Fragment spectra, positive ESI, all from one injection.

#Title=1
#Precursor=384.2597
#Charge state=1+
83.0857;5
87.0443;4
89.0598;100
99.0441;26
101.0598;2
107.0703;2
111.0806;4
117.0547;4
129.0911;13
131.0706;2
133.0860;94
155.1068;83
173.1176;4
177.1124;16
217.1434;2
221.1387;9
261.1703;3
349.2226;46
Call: C17H38NO8+; most likely C17H34O8 as [M+NH4]+. No structure assigned. Retention 5.9 min.
Assigned peaks: 83.0857 C6H11+; 89.0598 C4H9O2+; 99.0441 C5H7O2+; 129.0911 C7H13O2+; 133.0860 C6H13O3+; 155.1068 C9H15O2+; 177.1124 C8H17O4+; 221.1387 C10H21O5+; 349.2226 C17H33O7+

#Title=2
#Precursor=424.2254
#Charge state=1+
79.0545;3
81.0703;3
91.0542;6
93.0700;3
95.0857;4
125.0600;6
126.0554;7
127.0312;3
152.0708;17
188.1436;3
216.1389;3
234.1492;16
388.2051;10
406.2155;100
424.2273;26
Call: C23H35ClNO4+; most likely C23H34ClNO4 as [M+H]+. No structure assigned. Retention 5.7 min.
Assigned peaks: 91.0542 C7H7+; 125.0600 C7H9O2+; 126.0554 C6H8NO2+; 152.0708 C8H10NO2+; 234.1492 C14H20NO2+; 388.2051 C23H31ClNO2+; 406.2155 C23H33ClNO3+; 424.2273 C23H35ClNO4+ precursor

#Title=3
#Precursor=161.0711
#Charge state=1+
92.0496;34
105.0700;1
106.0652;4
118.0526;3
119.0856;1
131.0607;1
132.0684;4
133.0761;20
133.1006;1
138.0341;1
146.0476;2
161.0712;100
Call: C9H9N2O+; most likely C9H8N2O as [M+H]+. No structure assigned. Retention 6.1 min.
Assigned peaks: 92.0496 C6H6N+; 106.0652 C7H8N+; 132.0684 C8H8N2+•; 133.0761 C8H9N2+; 161.0712 C9H9N2O+ precursor

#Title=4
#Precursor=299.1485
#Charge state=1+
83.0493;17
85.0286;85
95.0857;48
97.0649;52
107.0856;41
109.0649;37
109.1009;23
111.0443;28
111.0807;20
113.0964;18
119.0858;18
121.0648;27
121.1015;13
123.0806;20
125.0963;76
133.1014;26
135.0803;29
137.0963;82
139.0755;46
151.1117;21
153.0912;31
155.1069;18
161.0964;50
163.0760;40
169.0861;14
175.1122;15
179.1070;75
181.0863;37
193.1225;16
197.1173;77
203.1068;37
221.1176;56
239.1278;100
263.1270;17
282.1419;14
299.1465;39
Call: C15H23O6+; most likely C15H22O6 as [M+H]+. No structure assigned. Retention 6.0 min.
Assigned peaks: 83.0493 C5H7O+; 85.0286 C4H5O2+; 95.0857 C7H11+; 97.0649 C6H9O+; 107.0856 C8H11+; 109.0649 C7H9O+; 109.1009 C8H13+; 111.0443 C6H7O2+; 111.0807 C7H11O+; 113.0964 C7H13O+; 119.0858 C9H11+; 121.0648 C8H9O+; 121.1015 C9H13+; 123.0806 C8H11O+; 125.0963 C8H13O+; 133.1014 C10H13+; 135.0803 C9H11O+; 137.0963 C9H13O+; 139.0755 C8H11O2+; 151.1117 C10H15O+; 153.0912 C9H13O2+; 155.1069 C9H15O2+; 161.0964 C11H13O+; 163.0760 C10H11O2+; 169.0861 C9H13O3+; 175.1122 C12H15O+; 179.1070 C11H15O2+; 181.0863 C10H13O3+; 193.1225 C12H17O2+; 197.1173 C11H17O3+; 203.1068 C13H15O2+; 221.1176 C13H17O3+; 239.1278 C13H19O4+; 263.1270 C15H19O4+; 299.1465 C15H23O6+ precursor

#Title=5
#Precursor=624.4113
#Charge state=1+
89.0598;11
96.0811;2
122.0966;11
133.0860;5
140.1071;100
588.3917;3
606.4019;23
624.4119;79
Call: The ion is best explained as C34H58NO9+. Retention 5.9 min.
Assigned peaks: 122.0966 C8H12N+; 140.1071 C8H14NO+; 606.4019 C34H56NO8+; 624.4119 C34H58NO9+ precursor

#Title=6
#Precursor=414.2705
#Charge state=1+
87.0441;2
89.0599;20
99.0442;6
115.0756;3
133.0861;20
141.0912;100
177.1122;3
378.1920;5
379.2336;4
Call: C18H40NO9+; most likely C18H36O9 as [M+NH4]+. No structure assigned. Retention 5.5 min.
Assigned peaks: 89.0599 C4H9O2+; 99.0442 C5H7O2+; 133.0861 C6H13O3+; 141.0912 C8H13O2+

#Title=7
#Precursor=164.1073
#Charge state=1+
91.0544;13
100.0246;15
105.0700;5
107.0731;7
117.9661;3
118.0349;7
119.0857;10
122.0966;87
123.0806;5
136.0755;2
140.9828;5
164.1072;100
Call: C10H14NO+; most likely C10H13NO as [M+H]+. No structure assigned. Retention 5.7 min.
Assigned peaks: 91.0544 C7H7+; 105.0700 C8H9+; 119.0857 C9H11+; 122.0966 C8H12N+; 123.0806 C8H11O+; 164.1072 C10H14NO+ precursor
Chance of each structure for C10H13NO [M+H]+: N-(2,4-Dimethylphenyl)acetamide, CC(=O)Nc1ccc(C)cc1C (0.06); N-(2,6-Dimethylphenyl)acetamide, CC(=O)Nc1c(C)cccc1C (0.05); other (0.89)

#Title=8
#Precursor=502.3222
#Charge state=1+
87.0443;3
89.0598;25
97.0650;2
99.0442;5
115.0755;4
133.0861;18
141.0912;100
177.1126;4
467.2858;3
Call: C22H48NO11+; most likely C22H44O11 as [M+NH4]+. No structure assigned. Retention 5.8 min.
Assigned peaks: 89.0598 C4H9O2+; 99.0442 C5H7O2+; 133.0861 C6H13O3+; 141.0912 C8H13O2+

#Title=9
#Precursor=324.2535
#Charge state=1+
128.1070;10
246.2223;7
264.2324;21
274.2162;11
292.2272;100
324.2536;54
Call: C19H34NO3+; most likely C19H33NO3 as [M+H]+. No structure assigned. Retention 5.7 min.
Assigned peaks: 128.1070 C7H14NO+; 246.2223 C17H28N+; 264.2324 C17H30NO+; 274.2162 C18H28NO+; 292.2272 C18H30NO2+; 324.2536 C19H34NO3+ precursor

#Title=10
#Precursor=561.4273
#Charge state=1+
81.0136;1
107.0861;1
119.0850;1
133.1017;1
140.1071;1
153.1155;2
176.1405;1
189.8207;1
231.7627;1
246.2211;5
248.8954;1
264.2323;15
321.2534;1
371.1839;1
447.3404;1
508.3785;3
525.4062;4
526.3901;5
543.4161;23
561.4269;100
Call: Composition C33H57N2O5+; not identified further. Retention 5.7 min.
Assigned peaks: 140.1071 C8H14NO+; 246.2211 C17H28N+; 264.2323 C17H30NO+; 508.3785 C33H50NO3+; 525.4062 C33H53N2O3+; 526.3901 C33H52NO4+; 543.4161 C33H55N2O4+; 561.4269 C33H57N2O5+ precursor

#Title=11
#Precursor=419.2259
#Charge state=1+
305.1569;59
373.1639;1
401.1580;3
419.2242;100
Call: C18H36NaO9+; most likely C18H36O9 as [M+Na]+. No structure assigned. Retention 5.5 min.
Assigned peaks: 305.1569 C12H26NaO7+; 419.2242 C18H36NaO9+ precursor
Chance of each structure for C18H36O9 [M+Na]+: O=C(O)CCCCCOCCOCCOCCOCCOCCOCCO (0.48); CCCCOCCOCCOCCOCCOCCOCCOCC(=O)O (0.03); other (0.49)

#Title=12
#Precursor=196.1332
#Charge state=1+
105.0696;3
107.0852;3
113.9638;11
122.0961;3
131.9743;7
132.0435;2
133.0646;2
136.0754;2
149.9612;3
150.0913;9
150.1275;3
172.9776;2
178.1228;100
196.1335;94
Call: Composition C11H18NO2+; not identified further. Retention 6.0 min.
Assigned peaks: 150.0913 C9H12NO+; 178.1228 C11H16NO+; 196.1335 C11H18NO2+ precursor

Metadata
Source: Pseudo-nitzschia multiseries
MS platform: Q-Exactive
Material: culture dissolved organic matter
Extract: unfiltered
Dataset: Pseudonitzschia Metabolomes
